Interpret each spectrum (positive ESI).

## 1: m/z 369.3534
strong (>30%): 369.352 [C27H45+ (precursor)]
medium (5-30%): 161.132 [C12H17+] 147.116 [C11H15+] 135.116 [C10H15+] 175.147 [C13H19+] 149.132 [C11H17+] 215.179 [C16H23+] 243.210 [C18H27+]
weak (<5%): 133.101 [C10H13+] 259.242 [C19H31+] 95.086 [C7H11+] 109.101 [C8H13+] 81.070 [C6H9+] 189.163 [C14H21+] 257.226 [C19H29+] 119.085 [C9H11+] 287.274 [C21H35+] 203.179 [C15H23+] 121.101 [C9H13+] 201.163 [C15H21+] 233.226 [C17H29+] 123.116 [C9H15+] 229.195 [C17H25+] 163.147 [C12H19+] 273.257 [C20H33+] 219.210 [C16H27+] 217.194 [C16H25+] 247.240 [C18H31+]
Interpretation: The ion is C27H45+. Likely class: Steroids and steroid derivatives. Possibly formed in the source. Estimated probability 1.00. Observed at 9.2 min.

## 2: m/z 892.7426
strong (>30%): 892.742 [C57H98NO6+ (precursor)] 821.668 [C53H89O6+] 597.488 [C39H65O4+]
medium (5-30%): 875.717 [C57H95O6+] 595.473 [C39H63O4+] 599.504 [C39H67O4+] 619.531 [C39H71O5+]
weak (<5%): 577.521 593.512 [C37H69O5+] 857.709 261.221 [C18H29O+] 337.274 [C21H37O3+]
Interpretation: Level 3: TG 54:8 | C57H94O6 | [M+NH4]+. Observed at 9.6 min.

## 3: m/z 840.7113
strong (>30%): 840.708 [C53H94NO6+ (precursor)]
medium (5-30%): 823.683 [C53H91O6+] 545.458 [C35H61O4+] 543.442 [C35H59O4+] 547.473 [C35H63O4+] 599.503 [C39H67O4+] 595.472 [C39H63O4+] 769.635 [C49H85O6+] 519.442 [C33H59O4+]
weak (<5%): 779.676 597.487 [C39H65O4+] 569.456 [C37H61O4+] 623.502 [C41H67O4+] 805.673 [C53H89O5+] 541.424 [C35H57O4+] 337.272 [C21H37O3+] 573.483 [C37H65O4+] 601.521 [C39H69O4+] 571.471 [C37H63O4+] 779.603 744.626 [C50H82NO3+] 261.221 [C18H29O+] 838.026 259.205 [C18H27O+] 493.426 [C31H57O4+] 285.241 [C17H33O3+]
Interpretation: The ion is C53H94NO6+. Likely class: Glycerolipids. Estimated probability 0.95. Observed at 9.5 min.

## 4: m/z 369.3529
strong (>30%): 369.351 [C27H45+ (precursor)]
medium (5-30%): 147.117 [C11H15+] 161.132 [C12H17+] 135.116 [C10H15+] 149.132 [C11H17+]
weak (<5%): 175.148 [C13H19+] 133.100 [C10H13+] 243.212 [C18H27+] 203.179 [C15H23+] 189.164 [C14H21+] 121.099 215.181 287.272 [C21H35+] 123.116 [C9H15+] 119.084 257.225 [C19H29+] 81.070 [C6H9+] 163.148 [C12H19+] 259.241 [C19H31+] 219.209 [C16H27+] 95.086 [C7H11+] 233.227 [C17H29+] 201.163 [C15H21+] 159.116 [C12H15+] 217.196 [C16H25+] 109.099 247.241 [C18H31+] 229.192
Interpretation: The ion is C27H45+. Likely class: Steroids and steroid derivatives. Possibly formed in the source. Estimated probability 1.00. Observed at 9.0 min.

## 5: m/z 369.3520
strong (>30%): 369.351 [C27H45+ (precursor)]
medium (5-30%): 147.116 [C11H15+] 161.131 [C12H17+] 135.116 [C10H15+] 175.148 [C13H19+] 133.101 [C10H13+] 215.178 [C16H23+]
weak (<5%): 243.211 [C18H27+] 203.178 [C15H23+] 149.129 259.240 [C19H31+] 189.168 352.234 159.118 145.100 [C11H13+] 233.226 [C17H29+] 257.228 [C19H29+] 123.116 [C9H15+] 121.099 217.195 [C16H25+] 119.086 [C9H11+] 201.164 [C15H21+] 247.243 [C18H31+] 273.258 [C20H33+] 287.279 149.141 229.196 [C17H25+] 131.085 [C10H11+]
Interpretation: The ion is C27H45+. Likely class: Steroids and steroid derivatives. Estimated probability 1.00. Observed at 12.7 min.

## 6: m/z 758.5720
strong (>30%): 758.571 [C42H81NO8P+ (precursor)] 429.372 [C29H49O2+] 750.560 184.073 [C5H15NO4P+]
medium (5-30%): 750.721
Interpretation: Level 3: PC 34:2 | C42H80NO8P | [M+H]+. Observed at 11.3 min.

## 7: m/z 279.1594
strong (>30%): 149.023 [C8H5O3+]
medium (5-30%): 205.085 [C12H13O3+] 121.029 [C7H5O2+] 279.159 [C16H23O4+ (precursor)]
Interpretation: Likely formula C16H22O4 ([M+H]+, ion C16H23O4+). Likely class: Benzene and substituted derivatives. Estimated probability 0.96. Observed at 8.5 min.
Chance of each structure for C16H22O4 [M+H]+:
  Octyl hydrogen phthalate, CCCCCCCCOC(=O)c1ccccc1C(=O)O, p=30%
  Dibutyl phthalate, CCCCOC(=O)c1ccccc1C(=O)OCCCC, p=12%
  Diisobutyl phthalate, CC(C)COC(=O)c1ccccc1C(=O)OCC(C)C, p=4%
  not listed, p=54%

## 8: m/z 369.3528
strong (>30%): 369.351 [C27H45+ (precursor)] 161.131 [C12H17+] 147.116 [C11H15+] 175.147 [C13H19+] 135.116 [C10H15+] 149.132 [C11H17+] 215.179 [C16H23+]
medium (5-30%): 243.210 [C18H27+] 259.241 [C19H31+] 189.163 [C14H21+] 257.226 [C19H29+] 203.179 [C15H23+] 287.273 [C21H35+] 133.101 [C10H13+] 233.226 [C17H29+] 201.163 [C15H21+] 121.101 [C9H13+] 229.195 [C17H25+] 119.085 [C9H11+] 273.257 [C20H33+] 123.116 [C9H15+] 163.147 [C12H19+] 109.101 [C8H13+] 217.194 [C16H25+] 219.210 [C16H27+] 95.085 [C7H11+] 247.242 [C18H31+] 81.070 [C6H9+]
Interpretation: The ion is C27H45+. Likely class: Steroids and steroid derivatives. Estimated probability 1.00. Observed at 10.7 min.

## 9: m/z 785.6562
strong (>30%): 785.653 [C45H90N2O6P+ (precursor)] 184.073 [C5H15NO4P+]
medium (5-30%): 774.660
weak (<5%): 767.646 [C45H88N2O5P+] 783.152
Interpretation: [M+H]+ of SM 40:2;O2, C45H89N2O6P (rule-based lipid annotation). Observed at 7.3 min.

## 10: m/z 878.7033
strong (>30%): 878.702 [C52H97NO7P+ (precursor)]
medium (5-30%): 852.691 184.073 [C5H15NO4P+]
weak (<5%): 875.894 793.625 [C51H86O4P+]
Interpretation: ether phosphatidylcholine; PC O-44:5; C52H96NO7P; [M+H]+. Observed at 8.2 min.

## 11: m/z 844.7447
strong (>30%): 844.740 [C53H98NO6+ (precursor)]
medium (5-30%): 825.699 523.473 [C33H63O4+] 577.520 [C37H69O4+] 571.474 [C37H63O4+] 835.749 827.714 [C53H95O6+] 599.504 [C39H67O4+]
weak (<5%): 545.458 [C35H61O4+] 575.501 [C37H67O4+] 547.475 [C35H63O4+] 549.490 [C35H65O4+] 287.237 [C20H31O+] 573.491 [C37H65O4+] 551.503 [C35H67O4+] 313.274 [C19H37O3+] 603.533 [C39H71O4+] 269.227 [C20H29+] 233.190 [C16H25O+] 285.242 [C17H33O3+]
Interpretation: Lipid: TG 50:4 (C53H94O6, [M+NH4]+). Observed at 10.1 min.

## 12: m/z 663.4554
strong (>30%): 663.454 [C42H64O4P+ (precursor)] 607.392 [C38H56O4P+] 551.330 [C34H48O4P+]
medium (5-30%): 495.266 [C30H40O4P+] 615.498 439.204 [C26H32O4P+]
weak (<5%): 550.628 383.141 [C22H24O4P+]
Interpretation: C42H63O4P, [M+H]+: Tris(2,4-di-tert-butylphenyl)phosphate or an isomer (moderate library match). C(C)(C)(C)c1cc(C(C)(C)C)ccc1OP(=O)(Oc1ccc(C(C)(C)C)cc1C(C)(C)C)Oc1ccc(C(C)(C)C)cc1C(C)(C)C. (Organic acids and derivatives / Organic phosphoric acids and derivatives). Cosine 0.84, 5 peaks. Observed at 7.5 min.

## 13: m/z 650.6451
strong (>30%): 632.635 [C42H82NO2+] 264.268 [C18H34N+]
medium (5-30%): 650.646 [C42H84NO3+ (precursor)] 614.625 [C42H80NO+] 282.279 [C18H36NO+] 252.269 [C17H34N+] 602.625 [C41H80NO+]
weak (<5%): 647.562 368.390 [C24H50NO+]
Interpretation: Lipid: Cer 18:1;O2/24:0 (C42H83NO3, [M+H]+). Observed at 8.8 min.

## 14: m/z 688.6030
strong (>30%): 369.352 [C27H45+]
medium (5-30%): 319.223 671.574 [C47H75O2+] 646.655 367.337 [C27H43+] 301.212 664.655 664.604 392.290 391.284 320.227 303.228
Interpretation: CE 20:5, C47H74O2, [M+NH4]+; cholesteryl ester by its class-specific fragments. Observed at 9.1 min.

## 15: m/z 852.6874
strong (>30%): 852.687 [C50H95NO7P+ (precursor)]
medium (5-30%): 184.073 [C5H15NO4P+] 808.618 [C47H87NO7P+]
weak (<5%): 666.640 [C42H84NO4+] 793.627 361.275 448.358 692.664 [C48H86NO+] 667.601 [C45H79O3+] 629.550 [C41H73O4+] 669.636
Interpretation: [M+H]+ of PC O-42:4, C50H94NO7P (rule-based lipid annotation). Co-elutes with scan 10, which gives this ion as a fragment: possibly formed in the source. Observed at 8.2 min.

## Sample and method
Method: QTOF positive mode
Run type: pooled QC
Study: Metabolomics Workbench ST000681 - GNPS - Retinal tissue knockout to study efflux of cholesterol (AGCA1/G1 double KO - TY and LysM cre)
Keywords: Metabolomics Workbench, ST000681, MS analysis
